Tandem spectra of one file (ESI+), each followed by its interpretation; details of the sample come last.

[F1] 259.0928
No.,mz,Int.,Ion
1,206.0448,100,C10H8NO4+ (loss of 2 H2O + NH3)
2,242.0660,65,C10H12NO6+ (loss of NH3)
3,178.0499,43,C9H8NO3+ (loss of CH7NO3)
4,224.0555,38,C10H10NO5+ (loss of H2O + NH3)
5,84.0809,26,C5H10N+
6,86.0965,25,C5H12N+
7,130.0863,20,C6H12NO2+
8,160.0870,16,
9,70.0655,13,C4H8N+
10,164.0341,13,C8H6NO3+ (loss of C2H9NO3)
11,207.0485,12,
12,242.1513,12,
13,72.0810,11,C4H10N+
14,134.0599,10,C8H8NO+
15,84.0445,10,C4H6NO+
16,162.0551,10,C9H8NO2+ (loss of CH7NO4)
17,214.1438,9,
18,180.0657,9,C9H10NO3+ (loss of CH5NO3)
Call: The ion is C10H15N2O6+. Confidence 1.00. Retention time: 32 s.

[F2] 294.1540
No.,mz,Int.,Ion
1,138.0550,100,C7H8NO2+
2,84.0809,87,C5H10N+
3,126.0550,35,C6H8NO2+
4,130.0863,26,C6H12NO2+
5,276.1432,25,C12H22NO6+ (loss of H2O)
6,168.0656,25,
7,70.0654,24,C4H8N+
8,86.0965,22,C5H12N+
9,230.1387,22,C11H20NO4+ (loss of CH2O2 + H2O)
10,144.0655,22,C6H10NO3+
11,186.0762,20,
12,178.0725,18,
13,144.1018,16,C7H14NO2+
14,248.1493,15,C11H22NO5+ (loss of CH2O2)
15,84.0446,15,C4H6NO+
16,277.1180,14,
17,72.0811,14,C4H10N+
18,129.1021,13,
Call: C12H24NO7+; most likely C12H23NO7 as [M+H]+. No structure assigned. Confidence 0.97. Retention time: 27 s.

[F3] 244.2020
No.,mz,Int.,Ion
1,100.0757,100,C5H10NO+
2,244.2019,77,C12H26N3O2+ (precursor)
3,84.0809,18,C5H10N+
4,70.0655,18,C4H8N+
5,114.0914,16,C6H12NO+
6,132.0655,13,
7,128.1070,13,C7H14NO+
8,86.0965,11,C5H12N+
9,127.0866,11,C6H11N2O+
10,198.1245,9,
11,116.0706,8,C5H10NO2+
12,128.0707,6,C6H10NO2+
13,156.0765,6,
14,155.0815,6,
15,72.0810,6,C4H10N+
16,86.0602,6,C4H8NO+
17,101.0790,6,
18,152.0707,5,
Call: C12H26N3O2+; most likely C12H25N3O2 as [M+H]+. No structure assigned. Confidence 0.93. Retention time: 26 s.
Possible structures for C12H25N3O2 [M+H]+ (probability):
  0.06 CCC(=O)NCCCCNCCCNC(C)=O (in silico)
  0.06 CC(=O)NCCCCCNCCCNC(C)=O (in silico)
  0.88 other

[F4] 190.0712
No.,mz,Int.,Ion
1,130.0498,100,C5H8NO3+ from *CC(NC(C)=O)C(=O)O
2,84.0445,29,C4H6NO+
3,144.1019,25,
4,102.0549,18,C4H8NO2+ (loss of C3H4O3)
5,148.0603,16,C5H10NO4+ (loss of C2H2O)
6,72.0811,7,C4H10N+
7,131.0534,6,
8,126.0913,5,
9,118.0862,5,C5H12NO2+ (loss of C2O3)
10,98.0964,4,
11,101.0597,4,C5H9O2+ (loss of C2H3NO3)
12,144.0655,4,C6H10NO3+ (loss of CH2O2)
13,172.0605,3,C7H10NO4+ (loss of H2O)
14,172.0968,3,
15,76.0395,3,
16,84.0809,3,C5H10N+
17,88.0394,2,C3H6NO2+
18,145.1054,2,
Call: [M+H]+ of N-acetyl-dl-glutamic acid (C7H11NO5); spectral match. CC(=O)NC(CCC(=O)O)C(=O)O. Class: Organic acids and derivatives / Carboxylic acids and derivatives. Retention time: 23 s.

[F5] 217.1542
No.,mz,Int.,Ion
1,84.0809,100,C5H10N+
2,129.1022,97,C6H13N2O+ (loss of C4H8O2)
3,130.0863,54,C6H12NO2+ (loss of C4H9NO)
4,217.1546,42,C10H21N2O3+ (precursor)
5,86.0601,35,
6,147.1128,32,C6H15N2O2+ (loss of C4H6O)
7,200.0917,31,
8,116.0706,28,C5H10NO2+
9,154.0863,26,
10,101.0598,17,
11,126.0914,15,
12,154.1225,14,C9H16NO+ (loss of CH5NO2)
13,70.0654,12,C4H8N+
14,74.0603,12,C3H8NO+
15,71.0494,12,C4H7O+
16,200.1280,12,C10H18NO3+ (loss of NH3)
17,182.1177,9,C10H16NO2+ (loss of H2O + NH3)
18,87.0442,8,
Call: [M+H]+ of C10H20N2O3. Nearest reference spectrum Lys-C4:0, CCCC(=O)NC(CCCCN)C(=O)O; the fit is partial, so an isomer is as likely. Ambiguous: C4:0 N-Acyl Lysine (CCCC(=O)NCCCCC(N)C(=O)O) fits too. Retention time: 24 s.

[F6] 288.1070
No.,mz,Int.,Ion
1,84.0809,100,C5H10N+
2,70.0655,90,C4H8N+
3,288.1093,58,C12H18NO7+ (precursor)
4,254.1022,47,
5,116.0706,44,C5H10NO2+
6,242.1147,43,
7,100.0757,41,C5H10NO+
8,114.0661,36,
9,271.1291,35,
10,198.0755,33,C9H12NO4+ (loss of C3H6O3)
11,236.0917,33,
12,272.1123,25,
13,72.0811,25,C4H10N+
14,208.0969,24,C11H14NO3+ (loss of CH4O4)
15,171.1491,22,
16,252.0862,22,C12H14NO5+ (loss of 2 H2O)
17,130.0864,22,C6H12NO2+
18,270.0977,22,C12H16NO6+ (loss of H2O)
Call: Ion C12H18NO7+; neutral C12H17NO7, RDBE 5; structure open. Retention time: 22 s.

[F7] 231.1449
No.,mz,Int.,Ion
1,114.0662,100,C4H8N3O+
2,231.1454,18,C9H19N4O3+ (precursor)
3,128.1070,12,C7H14NO+
4,84.0809,6,C5H10N+
5,126.0914,5,C7H12NO+
6,118.0862,5,C5H12NO2+
7,115.0696,5,
8,189.1234,4,C8H17N2O3+ (loss of CH2N2)
9,86.0966,4,C5H12N+
10,171.0223,3,
11,72.0811,3,
12,70.0655,3,
13,86.0602,3,
14,100.0756,2,
15,168.1140,2,
16,186.1486,2,
17,143.1178,1,
18,98.0600,1,
Call: C9H19N4O3+; most likely C9H18N4O3 as [M+H]+. No structure assigned. Class: Carboxylic acids and derivatives. Confidence 0.97. Retention time: 30 s.
Possible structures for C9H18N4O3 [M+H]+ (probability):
  0.30 CC(C)C(NC(=O)CN(C)C(=N)N)C(=O)O
  0.07 CC(NC(=N)N)C(=O)NC(C(=O)O)C(C)C (in silico)
  0.63 other

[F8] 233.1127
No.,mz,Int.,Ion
1,86.0965,100,C5H12N+
2,188.1281,95,
3,144.0292,68,C5H6NO4+ (loss of C4H11NO)
4,116.0706,51,C5H10NO2+
5,70.0654,46,C4H8N+
6,72.0811,41,C4H10N+
7,84.0809,40,C5H10N+
8,162.1025,32,
9,162.0762,30,C6H12NO4+ (loss of C3H5NO)
10,186.0760,29,C8H12NO4+ (loss of CH5NO)
11,187.1074,28,C8H15N2O3+ (loss of CH2O2)
12,102.0550,25,C4H8NO2+
13,128.0706,24,C6H10NO2+
14,90.0550,23,C3H8NO2+
15,130.0498,23,C5H8NO3+
16,144.0656,22,C6H10NO3+ (loss of C3H7NO2)
17,70.0291,21,C3H4NO+
18,84.0445,21,C4H6NO+
Call: C9H17N2O5+; most likely C9H16N2O5 as [M+H]+. No structure assigned. Confidence 0.94. Retention time: 25 s.

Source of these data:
Organism: Mus musculus
Acquired on: Q Exactive
Study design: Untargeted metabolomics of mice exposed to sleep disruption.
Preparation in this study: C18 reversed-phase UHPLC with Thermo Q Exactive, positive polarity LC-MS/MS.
Strain: C57BL/6N
Treatment: sleep disruption (group not specified)
Method: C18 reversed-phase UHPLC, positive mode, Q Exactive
Project: ONR MouseStudy
